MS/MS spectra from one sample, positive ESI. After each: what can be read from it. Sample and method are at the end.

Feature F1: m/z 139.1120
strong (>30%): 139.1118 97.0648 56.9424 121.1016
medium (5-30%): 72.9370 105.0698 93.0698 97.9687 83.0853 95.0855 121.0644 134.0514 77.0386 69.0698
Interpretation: The ion is C9H15O+.
Peaks:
- 69.0698 C5H9+ (loss of C4H6O)
- 77.0386 C6H5+ (loss of C3H10O)
- 83.0853 C6H11+ (loss of C3H4O)
- 93.0698 C7H9+ (loss of C2H6O)
- 95.0855 C7H11+ (loss of C2H4O)
- 97.0648 C6H9O+ (loss of C3H6)
- 105.0698 C8H9+ (loss of CH6O)
- 121.1016 C9H13+ (loss of H2O)
- 139.1118 C9H15O+ precursor

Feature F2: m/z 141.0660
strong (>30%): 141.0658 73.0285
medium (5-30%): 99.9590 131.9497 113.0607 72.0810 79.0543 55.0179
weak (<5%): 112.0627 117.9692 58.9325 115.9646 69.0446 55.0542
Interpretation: Ion C6H9N2O2+, likely [M+H]+ of C6H8N2O2; structure open.
Chance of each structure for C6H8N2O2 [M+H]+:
- 0.19 gaboxadol, Oc1noc2c1CCNC2
- 0.81 other
Peaks:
- 55.0179 C3H3O+ (loss of C3H6N2O)
- 55.0542 C4H7+ (loss of C2H2N2O2)
- 69.0446 C3H5N2+ (loss of C3H4O2)
- 73.0285 C3H5O2+ (loss of C3H4N2)
- 141.0658 C6H9N2O2+ precursor

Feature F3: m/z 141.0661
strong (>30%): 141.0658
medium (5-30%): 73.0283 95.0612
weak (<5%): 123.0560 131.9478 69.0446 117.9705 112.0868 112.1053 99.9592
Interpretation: Ion C6H9N2O2+, likely [M+H]+ of C6H8N2O2; structure open.
Chance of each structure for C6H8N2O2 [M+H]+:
- 0.49 3-(1H-imidazol-1-yl)propanoic acid, O=C(O)CCn1ccnc1
- 0.51 other
Peaks:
- 69.0446 C3H5N2+ (loss of C3H4O2)
- 73.0283 C3H5O2+ (loss of C3H4N2)
- 95.0612 C5H7N2+ (loss of CH2O2)
- 123.0560 C6H7N2O+ (loss of H2O)
- 141.0658 C6H9N2O2+ precursor

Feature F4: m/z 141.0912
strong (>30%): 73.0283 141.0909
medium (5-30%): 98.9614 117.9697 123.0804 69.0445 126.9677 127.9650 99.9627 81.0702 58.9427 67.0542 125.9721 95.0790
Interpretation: The ion is C8H13O2+.
Peaks:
- 67.0542 C5H7+ (loss of C3H6O2)
- 73.0283 C3H5O2+ (loss of C5H8)
- 81.0702 C6H9+ (loss of C2H4O2)
- 123.0804 C8H11O+ (loss of H2O)
- 141.0909 C8H13O2+ precursor

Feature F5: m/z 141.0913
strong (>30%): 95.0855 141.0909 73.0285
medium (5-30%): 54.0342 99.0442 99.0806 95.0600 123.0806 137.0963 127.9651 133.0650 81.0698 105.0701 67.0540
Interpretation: The ion is C8H13O2+.
Peaks:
- 67.0540 C5H7+ (loss of C3H6O2)
- 73.0285 C3H5O2+ (loss of C5H8)
- 81.0698 C6H9+ (loss of C2H4O2)
- 95.0855 C7H11+ (loss of CH2O2)
- 99.0442 C5H7O2+ (loss of C3H6)
- 99.0806 C6H11O+ (loss of C2H2O)
- 105.0701 C8H9+ (loss of 2 H2O)
- 123.0806 C8H11O+ (loss of H2O)
- 141.0909 C8H13O2+ precursor

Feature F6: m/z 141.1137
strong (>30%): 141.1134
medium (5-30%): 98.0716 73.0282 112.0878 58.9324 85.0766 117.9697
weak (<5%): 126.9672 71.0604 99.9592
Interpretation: Ion C6H13N4+, likely [M+H]+ of C6H12N4; structure open.
Chance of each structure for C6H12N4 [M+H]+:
- 0.46 1,3,5,7-tetrazatricyclo[5.1.1.13,5]decane, C1N2CN1CN1CN(C1)C2
- 0.33 Methenamine, C1N2CN3CN1CN(C2)C3
- 0.05 1,3,5-triazatricyclo[3.3.1.03,7]nonan-7-amine, NC12CN3CN(CN1C3)C2
- 0.16 other
Peaks:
- 71.0604 C3H7N2+ (loss of C3H6N2)
- 85.0766 C4H9N2+ (loss of C2H4N2)
- 98.0716 C4H8N3+ (loss of C2H5N)
- 112.0878 C5H10N3+ (loss of CH3N)
- 141.1134 C6H13N4+ precursor

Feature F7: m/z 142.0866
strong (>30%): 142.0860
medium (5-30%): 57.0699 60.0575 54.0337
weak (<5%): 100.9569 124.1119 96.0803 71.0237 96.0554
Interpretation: Ion C7H12NO2+, likely [M+H]+ of C7H11NO2; structure open.
Peaks:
- 54.0337 C3H4N+ (loss of C4H8O2)
- 57.0699 C4H9+ (loss of C3H3NO2)
- 96.0803 C6H10N+ (loss of CH2O2)
- 142.0860 C7H12NO2+ precursor

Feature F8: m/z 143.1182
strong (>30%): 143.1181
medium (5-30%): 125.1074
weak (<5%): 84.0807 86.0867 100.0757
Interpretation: Ion C7H15N2O+, likely [M+H]+ of C7H14N2O; structure open.
Chance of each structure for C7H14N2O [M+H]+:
- 0.28 1,4-diazabicyclo[2.2.2]octan-2-ylmethanol, OCC1CN2CCN1CC2
- 0.72 other
Peaks:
- 84.0807 C5H10N+ (loss of C2H5NO)
- 100.0757 C5H10NO+ (loss of C2H5N)
- 125.1074 C7H13N2+ (loss of H2O)
- 143.1181 C7H15N2O+ precursor

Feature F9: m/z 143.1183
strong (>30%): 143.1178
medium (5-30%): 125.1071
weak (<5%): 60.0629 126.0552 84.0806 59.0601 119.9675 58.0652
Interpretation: Ion C7H15N2O+, likely [M+H]+ of C7H14N2O; structure open.
Chance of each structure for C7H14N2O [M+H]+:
- 0.27 1,4-diazabicyclo[2.2.2]octan-2-ylmethanol, OCC1CN2CCN1CC2
- 0.03 OC12CNCC(CNC1)C2 (in silico)
- 0.70 other
Peaks:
- 58.0652 C3H8N+ (loss of C4H7NO)
- 59.0601 C2H7N2+ (loss of C5H8O)
- 84.0806 C5H10N+ (loss of C2H5NO)
- 125.1071 C7H13N2+ (loss of H2O)
- 143.1178 C7H15N2O+ precursor

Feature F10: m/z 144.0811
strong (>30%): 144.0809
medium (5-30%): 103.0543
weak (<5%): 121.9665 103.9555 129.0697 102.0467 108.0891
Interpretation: The ion is C10H10N+.
Peaks:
- 103.0543 C8H7+ (loss of C2H3N)
- 144.0809 C10H10N+ precursor

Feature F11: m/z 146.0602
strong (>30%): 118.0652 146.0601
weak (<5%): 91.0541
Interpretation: The ion is C9H8NO+.
Peaks:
- 91.0541 C7H7+ (loss of C2HNO)
- 118.0652 C8H8N+ (loss of CO)
- 146.0601 C9H8NO+ precursor

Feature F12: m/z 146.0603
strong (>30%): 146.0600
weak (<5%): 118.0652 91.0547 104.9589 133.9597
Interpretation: The ion is C9H8NO+.
Peaks:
- 91.0547 C7H7+ (loss of C2HNO)
- 118.0652 C8H8N+ (loss of CO)
- 146.0600 C9H8NO+ precursor
